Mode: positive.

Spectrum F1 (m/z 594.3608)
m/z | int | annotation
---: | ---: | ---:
95.0492 | 167 | C6H7O+
97.0648 | 202 | C6H9O+
111.0805 | 263 | C7H11O+
137.0963 | 134 | C9H13O+
161.0967 | 185 | C11H13O+
189.1275 | 141 | C13H17O+
421.2746 | 151 | 
463.2839 | 330 | C30H39O4+
481.2952 | 999 | C30H41O5+
499.3065 | 531 | C30H43O6+
Annotation: Likely formula C32H48O9 ([M+NH4]+, ion C32H52NO9+). Class: Steroids and steroid derivatives. tR 4.4 min.
Ranked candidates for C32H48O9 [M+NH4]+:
- CC(=O)OC(C)(C)C=CC(=O)C(C)(O)C1C(O)CC2(C)C3C(O)C=C4C(CC(O)C(O)C4(C)C)C3(C)C(=O)CC12C 41%
- CC(=O)OC1C(O)C(C(C)(O)C(=O)C=CC(C)(C)O)C2(C)CC(=O)C3(C)C4CC(O)C(O)C(C)(C)C4=CCC3C12C 4%
- not listed 55%

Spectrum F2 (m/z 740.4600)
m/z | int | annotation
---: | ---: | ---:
95.0857 | 347 | C7H11+
109.1013 | 439 | C8H13+
173.1325 | 285 | C13H17+
175.1487 | 507 | C13H19+
185.1326 | 616 | C14H17+
295.2414 | 877 | C22H31+
391.3363 | 384 | C29H43+
403.3358 | 328 | C30H43+
421.3463 | 999 | C30H45O+
439.3544 | 337 | 
Annotation: Likely formula C39H62O12 ([M+NH4]+, ion C39H66NO12+). Class: Steroids and steroid derivatives. tR 4.6 min.

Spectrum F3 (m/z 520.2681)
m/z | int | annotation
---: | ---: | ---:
79.0544 | 72 | C6H7+
81.0701 | 169 | C6H9+
91.0542 | 33 | 
93.0700 | 99 | C7H9+
95.0857 | 136 | C7H11+
107.0855 | 58 | C8H11+
109.1012 | 79 | C8H13+
121.1013 | 52 | 
135.1169 | 42 | C10H15+
335.2581 | 999 | C21H35O3+
Annotation: Ion formula C24H43NO9P+; adduct and structure open. Class: Glycerophospholipids. tR 4.7 min.

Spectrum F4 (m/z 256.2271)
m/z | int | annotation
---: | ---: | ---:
81.0702 | 712 | C6H9+
83.0858 | 620 | C6H11+
95.0856 | 999 | C7H11+
97.1013 | 752 | C7H13+
109.1012 | 481 | C8H13+
121.1012 | 458 | 
123.1169 | 309 | C9H15+
147.1172 | 314 | 
203.1796 | 777 | C15H23+
221.1902 | 364 | C15H25O+
Annotation: Ion formula C15H30NO2+; adduct and structure open. tR 4.8 min.

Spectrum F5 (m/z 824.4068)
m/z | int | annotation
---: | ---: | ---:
85.0285 | 94 | C4H5O2+
95.0492 | 154 | C6H7O+
97.0649 | 91 | C6H9O+
111.0804 | 94 | C7H11O+
127.0391 | 78 | C6H7O3+
161.0958 | 118 | C11H13O+
189.1275 | 99 | C13H17O+
463.2845 | 387 | C30H39O4+
481.2950 | 999 | C30H41O5+
499.3059 | 220 | C30H43O6+
Annotation: Likely formula C41H58O16 ([M+NH4]+, ion C41H62NO16+). Class: Steroids and steroid derivatives. tR 3.8 min.
Ranked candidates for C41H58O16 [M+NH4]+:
- CC(=O)OC(C)(C)C=CC(=O)C(C)(O)C1C(O)CC2(C)C3CC=C4C(CC(OC5OC(COC(=O)CC(=O)O)C(O)C(O)C5O)C(=O)C4(C)C)C3(C)C(=O)CC12C (in silico) 21%
- not listed 79%

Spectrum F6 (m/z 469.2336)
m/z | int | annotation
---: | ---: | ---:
81.0701 | 144 | C6H9+
93.0700 | 103 | C7H9+
95.0857 | 175 | C7H11+
107.0855 | 57 | C8H11+
121.1013 | 91 | 
134.9818 | 999 | CH5NaO4P+
226.1804 | 351 | 
335.2584 | 394 | C21H35O3+
357.2410 | 142 | 
469.2333 | 831 | C22H39NaO7P+ precursor
Annotation: Likely formula C22H39O7P ([M+Na]+, ion C22H39NaO7P+). tR 5.1 min.

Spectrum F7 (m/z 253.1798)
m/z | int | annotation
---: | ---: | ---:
79.0545 | 46 | C6H7+
81.0701 | 598 | C6H9+
93.0703 | 65 | C7H9+
95.0856 | 999 | C7H11+
107.0853 | 82 | C8H11+
109.1011 | 469 | C8H13+
119.0855 | 53 | C9H11+
121.1009 | 52 | 
189.1639 | 84 | C14H21+
253.1786 | 264 | C15H25O3+ precursor
Annotation: Likely formula C15H24O3 ([M+H]+, ion C15H25O3+). tR 4.0 min.

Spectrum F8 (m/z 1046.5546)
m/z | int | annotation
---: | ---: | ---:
85.0286 | 618 | C4H5O2+
105.0183 | 999 | C3H5O4+
109.0285 | 279 | C6H5O2+
127.0390 | 986 | C6H7O3+
145.0496 | 294 | C6H9O4+
175.1482 | 285 | C13H19+
189.1639 | 575 | C14H21+
231.0501 | 481 | C9H11O7+
421.3465 | 674 | C30H45O+
439.3572 | 996 | C30H47O2+
Annotation: Likely formula C51H80O21 ([M+NH4]+, ion C51H84NO21+). tR 4.2 min.

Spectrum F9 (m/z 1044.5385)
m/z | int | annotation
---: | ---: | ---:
85.0286 | 567 | C4H5O2+
105.0183 | 895 | C3H5O4+
109.0285 | 316 | C6H5O2+
109.1013 | 473 | C8H13+
127.0391 | 999 | C6H7O3+
145.0500 | 327 | C6H9O4+
231.0504 | 445 | C9H11O7+
419.3303 | 270 | C30H43O+
437.3408 | 532 | C30H45O2+
455.3522 | 360 | C30H47O3+
Annotation: Likely formula C51H78O21 ([M+NH4]+, ion C51H82NO21+). tR 4.4 min.

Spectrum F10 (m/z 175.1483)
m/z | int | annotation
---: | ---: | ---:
81.0702 | 136 | C6H9+
88.0218 | 137 | 
91.0543 | 126 | C7H7+
93.0699 | 148 | C7H9+
105.0698 | 165 | C8H9+
119.0857 | 318 | C9H11+
130.0321 | 132 | 
133.1011 | 290 | C10H13+
147.1168 | 267 | C11H15+
175.1483 | 999 | C13H19+ precursor
Annotation: Ion formula C13H19+; adduct and structure open. Possibly formed in the source. tR 4.1 min.

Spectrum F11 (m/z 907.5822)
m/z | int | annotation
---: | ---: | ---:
184.0745 | 52 | C5H15NO4P+
194.7881 | 47 | 
313.2736 | 999 | C19H37O3+
366.2950 | 52 | 
436.2801 | 194 | 
454.2926 | 270 | C21H45NO7P+
623.6007 | 53 | 
824.3724 | 51 | 
Annotation: Ion formula C42H89N2O14P2+; adduct and structure open. Class: Glycerophospholipids. tR 5.1 min.

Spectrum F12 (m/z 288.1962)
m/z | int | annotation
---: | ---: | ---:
125.0961 | 324 | C8H13O+
146.0966 | 196 | C10H12N+
162.1282 | 94 | C11H16N+
164.1072 | 91 | C10H14NO+
172.1123 | 131 | C12H14N+
200.1435 | 999 | C14H18N+
218.1542 | 537 | C14H20NO+
232.1699 | 107 | C15H22NO+
247.0786 | 37 | 
288.1967 | 129 | C18H26NO2+ precursor
Annotation: Ion formula C18H26NO2+; adduct and structure open. tR 4.9 min.

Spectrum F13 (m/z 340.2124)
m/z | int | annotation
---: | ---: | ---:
149.0236 | 999 | C8H5O3+
175.0752 | 32 | 
179.1579 | 20 | 
182.1822 | 22 | 
203.0701 | 111 | 
205.0856 | 32 | 
214.9222 | 21 | 
277.1430 | 326 | C16H21O4+
Annotation: Likely formula C18H26O5 ([M+NH4]+, ion C18H30NO5+). Class: Benzene and substituted derivatives. tR 4.6 min.

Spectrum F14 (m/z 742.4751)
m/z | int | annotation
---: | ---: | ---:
95.0856 | 210 | C7H11+
109.1012 | 193 | C8H13+
127.1118 | 184 | C8H15O+
173.1328 | 171 | C13H17+
187.1480 | 254 | C14H19+
189.1639 | 292 | C14H21+
201.1637 | 186 | C15H21+
203.1793 | 219 | C15H23+
423.3624 | 999 | C30H47O+
441.3726 | 388 | C30H49O2+
Annotation: Likely formula C39H64O12 ([M+NH4]+, ion C39H68NO12+). tR 3.9 min.

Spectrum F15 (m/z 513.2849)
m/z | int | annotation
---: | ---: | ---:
95.0492 | 579 | C6H7O+
97.0649 | 238 | C6H9O+
111.0806 | 70 | C7H11O+
123.0804 | 80 | C8H11O+
147.0806 | 183 | C10H11O+
161.0968 | 92 | C11H13O+
257.1173 | 67 | C16H17O3+
275.1269 | 107 | C16H19O4+
297.1483 | 80 | C19H21O3+
513.2833 | 999 | C30H41O7+ precursor
Annotation: Ion formula C30H41O7+; adduct and structure open. Possibly formed in the source. tR 3.8 min.

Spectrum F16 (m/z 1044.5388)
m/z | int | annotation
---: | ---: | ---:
85.0286 | 182 | C4H5O2+
105.0183 | 235 | C3H5O4+
109.0286 | 70 | C6H5O2+
109.1013 | 999 | C8H13+
127.0390 | 358 | C6H7O3+
145.0490 | 69 | C6H9O4+
231.0500 | 158 | C9H11O7+
249.0614 | 66 | C9H13O8+
419.3298 | 174 | C30H43O+
437.3397 | 179 | 
Annotation: Likely formula C51H78O21 ([M+NH4]+, ion C51H82NO21+). tR 3.9 min.

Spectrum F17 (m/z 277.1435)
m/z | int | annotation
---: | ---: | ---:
149.0235 | 999 | C8H5O3+
161.0600 | 33 | 
175.0755 | 128 | C11H11O2+
203.0703 | 110 | C12H11O3+
277.1435 | 43 | C16H21O4+ precursor
Annotation: Ion formula C16H21O4+; adduct and structure open. tR 4.6 min.

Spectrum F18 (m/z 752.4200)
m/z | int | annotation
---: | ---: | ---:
85.0285 | 320 | C4H5O2+
105.0182 | 413 | C3H5O4+
109.1013 | 999 | C8H13+
127.0388 | 462 | C6H7O3+
171.1173 | 418 | C13H15+
327.2315 | 855 | C22H31O2+
351.2323 | 622 | C24H31O2+
369.2422 | 952 | C24H33O3+
387.2524 | 393 | C24H35O4+
469.3235 | 369 | 
Annotation: Ion formula C39H62NO13+; adduct and structure open. tR 4.2 min.

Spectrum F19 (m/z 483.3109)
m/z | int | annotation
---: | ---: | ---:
95.0856 | 178 | C7H11+
111.0806 | 999 | C7H11O+
121.1013 | 172 | 
133.1014 | 214 | C10H13+
137.0960 | 171 | C9H13O+
139.0752 | 184 | C8H11O2+
145.1014 | 165 | C11H13+
159.1169 | 334 | C12H15+
187.1119 | 551 | C13H15O+
465.2999 | 384 | C30H41O4+
Annotation: Ion formula C30H43O5+; adduct and structure open. Class: Steroids and steroid derivatives. tR 5.0 min.

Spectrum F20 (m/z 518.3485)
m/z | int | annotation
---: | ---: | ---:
105.0700 | 380 | C8H9+
135.0804 | 302 | C9H11O+
145.1014 | 425 | C11H13+
147.1169 | 999 | C11H15+
159.1173 | 297 | C12H15+
171.1172 | 348 | C13H15+
189.1275 | 854 | C13H17O+
447.2899 | 368 | C30H39O3+
465.3005 | 648 | C30H41O4+
483.3110 | 501 | C30H43O5+
Annotation: Ion formula C30H48NO6+; adduct and structure open. tR 4.3 min.

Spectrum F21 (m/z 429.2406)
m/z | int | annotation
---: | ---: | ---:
81.0701 | 61 | C6H9+
93.0699 | 59 | C7H9+
95.0857 | 60 | C7H11+
107.0857 | 62 | C8H11+
112.9999 | 582 | CH6O4P+
121.1012 | 55 | 
135.1168 | 53 | C10H15+
169.0263 | 999 | C4H10O5P+
243.2107 | 68 | C18H27+
261.2214 | 186 | C18H29O+
Annotation: Ion formula C22H38O6P+; adduct and structure open. This ion alone may not settle the call. tR 5.0 min.

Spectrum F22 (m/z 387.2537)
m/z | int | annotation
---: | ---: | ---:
135.0806 | 999 | C9H11O+
137.0963 | 618 | C9H13O+
159.1169 | 684 | C12H15+
163.0754 | 580 | C10H11O2+
177.1272 | 416 | C12H17O+
179.1068 | 540 | C11H15O2+
205.1588 | 791 | C14H21O+
339.2324 | 519 | C23H31O2+
369.2430 | 378 | C24H33O3+
387.2543 | 714 | C24H35O4+ precursor
Annotation: Ion formula C24H35O4+; adduct and structure open. tR 4.4 min.

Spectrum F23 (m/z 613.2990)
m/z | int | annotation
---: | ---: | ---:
465.2249 | 112 | C26H34NaO6+
495.2354 | 35 | 
553.2772 | 999 | C30H42NaO8+
613.2981 | 527 | C32H46NaO10+ precursor
Annotation: Ion formula C32H46NaO10+; adduct and structure open. tR 3.8 min.

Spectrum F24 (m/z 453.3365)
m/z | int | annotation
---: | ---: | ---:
107.0855 | 353 | C8H11+
109.1012 | 999 | C8H13+
119.0855 | 382 | C9H11+
121.1013 | 180 | 
133.1013 | 222 | C10H13+
135.1168 | 464 | C10H15+
161.1326 | 622 | C12H17+
175.1481 | 258 | C13H19+
189.1638 | 394 | C14H21+
453.3367 | 539 | C30H45O3+ precursor
Annotation: Ion formula C30H45O3+; adduct and structure open. tR 4.2 min.

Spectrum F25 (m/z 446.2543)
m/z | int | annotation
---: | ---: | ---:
91.0543 | 23 | 
107.0856 | 106 | C8H11+
119.0856 | 999 | C9H11+
129.0548 | 30 | 
133.0649 | 35 | 
135.0805 | 333 | C9H11O+
147.0650 | 28 | 
281.1387 | 28 | 
415.2121 | 26 | 
Annotation: Ion formula C25H36NO6+; adduct and structure open. tR 5.0 min.

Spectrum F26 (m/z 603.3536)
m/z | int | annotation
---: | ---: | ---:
85.0285 | 101 | C4H5O2+
95.0858 | 94 | C7H11+
109.1012 | 89 | C8H13+
121.1011 | 75 | 
127.0392 | 131 | C6H7O3+
173.1329 | 82 | C13H17+
215.1798 | 112 | C16H23+
267.2111 | 90 | C20H27+
337.2891 | 999 | C25H37+
603.3520 | 96 | C34H51O9+ precursor
Annotation: Formula C34H50O9 ([M+H]+), rings plus double bonds: 10. No structure assigned. tR 4.2 min.

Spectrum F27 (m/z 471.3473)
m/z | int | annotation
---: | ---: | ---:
93.0702 | 254 | C7H9+
95.0857 | 350 | C7H11+
107.0856 | 284 | C8H11+
109.1013 | 642 | C8H13+
149.1328 | 211 | C11H17+
173.1322 | 263 | C13H17+
177.1277 | 277 | C12H17O+
187.1483 | 205 | C14H19+
423.3262 | 999 | C29H43O2+
435.3255 | 450 | C30H43O2+
Annotation: Ion formula C30H47O4+; adduct and structure open. tR 4.3 min.

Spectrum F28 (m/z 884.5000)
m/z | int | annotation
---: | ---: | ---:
85.0286 | 370 | C4H5O2+
87.0079 | 157 | C3H3O3+
105.0184 | 482 | C3H5O4+
109.1012 | 273 | C8H13+
127.0390 | 439 | C6H7O3+
175.1480 | 237 | C13H19+
189.1640 | 434 | C14H21+
231.0492 | 178 | C9H11O7+
421.3471 | 512 | C30H45O+
439.3578 | 999 | C30H47O2+
Annotation: Likely formula C45H70O16 ([M+NH4]+, ion C45H74NO16+). tR 4.5 min.

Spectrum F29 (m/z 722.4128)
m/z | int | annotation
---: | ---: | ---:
95.0492 | 148 | C6H7O+
147.1170 | 128 | C11H15+
163.1124 | 68 | 
175.1122 | 66 | C12H15O+
189.1277 | 192 | C13H17O+
281.1905 | 71 | 
323.2005 | 66 | 
447.2897 | 201 | 
465.3005 | 999 | C30H41O4+
483.3113 | 178 | C30H43O5+
Annotation: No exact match. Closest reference: Cucurbitacin B 2-O-beta-D-glucoside, CC(=O)OC(C)(C)C=CC(=O)C(C)(O)C1C(O)CC2(C)C3CC=C4C(CC(OC5OC(CO)C(O)C(O)C5O)C(=O)C4(C)C)C3(C)C(=O)CC12C ([M+NH4]+ 738.4059), shifted by -15.9949 (-O). That gives C38H56O12 ([M+NH4]+). Treat the relationship as a lead only. tR 4.6 min.

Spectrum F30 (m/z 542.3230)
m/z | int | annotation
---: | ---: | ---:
81.0702 | 91 | C6H9+
86.0966 | 281 | C5H12N+
91.9091 | 32 | 
95.0859 | 43 | C7H11+
104.1070 | 41 | C5H14NO+
146.9818 | 999 | C2H5NaO4P+
337.2737 | 357 | C21H37O3+
359.2549 | 32 | 
483.2486 | 638 | C23H41NaO7P+
542.3214 | 267 | C26H50NNaO7P+ precursor
Annotation: Likely formula C26H50NO7P ([M+Na]+, ion C26H50NNaO7P+). Class: Glycerophospholipids. tR 5.0 min.

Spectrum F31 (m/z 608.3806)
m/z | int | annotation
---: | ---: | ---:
111.0805 | 165 | C7H11O+
123.0804 | 78 | C8H11O+
135.0805 | 177 | C9H11O+
139.0754 | 67 | C8H11O2+
147.1169 | 132 | C11H15+
159.1171 | 69 | C12H15+
189.1272 | 131 | C13H17O+
323.1994 | 64 | 
481.2950 | 212 | C30H41O5+
499.3058 | 999 | C30H43O6+
Annotation: Likely formula C33H50O9 ([M+NH4]+, ion C33H54NO9+). Class: Steroids and steroid derivatives. tR 4.5 min.

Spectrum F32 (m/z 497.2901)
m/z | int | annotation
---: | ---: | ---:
95.0492 | 999 | C6H7O+
97.0650 | 808 | C6H9O+
111.0805 | 732 | C7H11O+
123.0804 | 521 | C8H11O+
161.0963 | 872 | C11H13O+
165.0909 | 360 | C10H13O2+
175.1117 | 450 | C12H15O+
187.1122 | 350 | C13H15O+
479.2808 | 586 | C30H39O5+
497.2896 | 957 | C30H41O6+ precursor
Annotation: Ion formula C30H41O6+; adduct and structure open. Class: Steroids and steroid derivatives. tR 4.7 min.

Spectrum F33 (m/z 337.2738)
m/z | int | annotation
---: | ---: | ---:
79.0545 | 124 | C6H7+
81.0701 | 558 | C6H9+
83.0857 | 214 | C6H11+
93.0700 | 147 | C7H9+
95.0856 | 555 | C7H11+
97.1013 | 125 | C7H13+
107.0856 | 109 | C8H11+
109.1013 | 236 | C8H13+
123.1169 | 108 | C9H15+
337.2738 | 999 | C21H37O3+ precursor
Annotation: Ion formula C21H37O3+; adduct and structure open. tR 5.1 min.

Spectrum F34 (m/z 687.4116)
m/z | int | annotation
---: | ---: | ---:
95.0856 | 325 | C7H11+
107.0856 | 232 | C8H11+
109.1014 | 547 | C8H13+
121.1013 | 235 | 
163.1478 | 233 | C12H19+
173.1329 | 312 | C13H17+
175.1481 | 460 | C13H19+
185.1330 | 250 | C14H17+
403.3368 | 605 | C30H43+
421.3466 | 999 | C30H45O+
Annotation: Ion formula C39H59O10+; adduct and structure open. tR 4.2 min.

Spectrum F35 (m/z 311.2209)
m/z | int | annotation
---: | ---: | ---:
79.0545 | 297 | C6H7+
81.0701 | 577 | C6H9+
95.0855 | 344 | C7H11+
97.1012 | 359 | C7H13+
107.0856 | 985 | C8H11+
125.0962 | 999 | C8H13O+
189.1119 | 309 | C9H17O4+
275.2009 | 976 | C18H27O2+
293.2114 | 702 | C18H29O3+
311.2183 | 439 | C18H31O4+ precursor
Annotation: Ion formula C18H31O4+; adduct and structure open. Class: Fatty Acyls. tR 3.9 min.

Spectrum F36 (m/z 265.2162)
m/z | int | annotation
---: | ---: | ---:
79.0545 | 217 | C6H7+
81.0336 | 149 | C5H5O+
81.0699 | 294 | C6H9+
93.0702 | 295 | C7H9+
95.0856 | 450 | C7H11+
107.0856 | 239 | C8H11+
119.0854 | 134 | C9H11+
175.1484 | 88 | C13H19+
247.2058 | 172 | C17H27O+
265.2170 | 999 | C17H29O2+ precursor
Annotation: Ion formula C17H29O2+; adduct and structure open. tR 4.2 min.

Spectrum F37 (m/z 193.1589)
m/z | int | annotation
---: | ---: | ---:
81.0700 | 222 | C6H9+
93.0700 | 173 | C7H9+
95.0856 | 397 | C7H11+
105.0700 | 145 | C8H9+
109.1012 | 163 | C8H13+
119.0857 | 307 | C9H11+
133.1013 | 196 | C10H13+
147.1168 | 208 | C11H15+
175.1483 | 853 | C13H19+
193.1588 | 999 | C13H21O+ precursor
Annotation: Ion formula C13H21O+; adduct and structure open. Possibly formed in the source. tR 4.1 min.

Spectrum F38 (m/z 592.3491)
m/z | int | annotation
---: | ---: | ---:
95.0492 | 911 | C6H7O+
111.0805 | 346 | C7H11O+
121.1014 | 440 | 
133.1012 | 314 | C10H13+
175.1122 | 465 | C12H15O+
187.1121 | 301 | C13H15O+
193.1225 | 999 | C12H17O2+
287.1654 | 352 | C18H23O3+
479.2801 | 966 | C30H39O5+
497.2907 | 683 | C30H41O6+
Annotation: Likely formula C32H46O9 ([M+NH4]+, ion C32H50NO9+). tR 4.1 min.
Ranked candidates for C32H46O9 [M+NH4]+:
- Cucurbitacin A, CC(=O)OC(C)(C)C=CC(=O)C(C)(O)C1C(O)CC2(C)C3CC=C4C(CC(O)C(=O)C4(C)C)C3(CO)C(=O)CC12C 38%
- CC(=O)OC(C)(C)C=CC(=O)C(C)(O)C1C(O)CC2(C)C3C(O)C=C4C(CC(=O)C(O)C4(C)C)C3(C)C(=O)CC12C 17%
- CC(=O)OC(C)(C)C(O)CC(=O)C(C)(O)C1C(O)CC2(C)C3CC=C4C(C=C(O)C(=O)C4(C)C)C3(C)C(=O)CC12C 5%
- not listed 40%

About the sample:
Species: Cucumis melo
Instrument: Q Exactive
Treatment: uninoculated control
Material: root, start section
Time: 5 days
Study: bacterized roots
